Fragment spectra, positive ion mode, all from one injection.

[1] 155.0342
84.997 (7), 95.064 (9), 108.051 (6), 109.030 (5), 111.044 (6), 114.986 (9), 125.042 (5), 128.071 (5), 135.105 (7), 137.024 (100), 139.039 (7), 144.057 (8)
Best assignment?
Ion C7H7O4+, likely [M+H]+ of C7H6O4; structure open. Retention time: 50 s.
Structure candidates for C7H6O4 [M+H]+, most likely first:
2,5-dihydroxybenzoic acid, O=C(O)c1cc(O)ccc1O: 0.05
3,5-dihydroxybenzoic acid, O=C(O)c1cc(O)cc(O)c1: 0.05
not listed: 0.90

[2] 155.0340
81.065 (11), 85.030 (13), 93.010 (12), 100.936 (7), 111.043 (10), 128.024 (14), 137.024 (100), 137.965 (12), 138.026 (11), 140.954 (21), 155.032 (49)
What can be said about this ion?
Ion C7H7O4+, likely [M+H]+ of C7H6O4; structure open. Retention time: 52 s.
Structure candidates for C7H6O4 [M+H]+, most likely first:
2,5-dihydroxybenzoic acid, O=C(O)c1cc(O)ccc1O: 0.34
5-acetyl-4-hydroxypyran-2-one, CC(=O)c1coc(=O)cc1O: 0.04
not listed: 0.62

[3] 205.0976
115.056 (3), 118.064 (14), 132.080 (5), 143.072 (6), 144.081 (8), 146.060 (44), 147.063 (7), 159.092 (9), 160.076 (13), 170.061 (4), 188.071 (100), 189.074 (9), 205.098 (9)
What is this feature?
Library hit: Tryptophan; C11H12N2O2; [M+H]+; C(=O)(O)C(N)Cc1c[nH]c2ccccc12. Alternative with the same formula: O=C(O)CNCc1c[nH]c2ccccc12. Class: Organoheterocyclic compounds > Indoles and derivatives. Retention time: 56 s.

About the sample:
Organism: Citrus sinensis
Mass spectrometer: maXis 4G
Preparation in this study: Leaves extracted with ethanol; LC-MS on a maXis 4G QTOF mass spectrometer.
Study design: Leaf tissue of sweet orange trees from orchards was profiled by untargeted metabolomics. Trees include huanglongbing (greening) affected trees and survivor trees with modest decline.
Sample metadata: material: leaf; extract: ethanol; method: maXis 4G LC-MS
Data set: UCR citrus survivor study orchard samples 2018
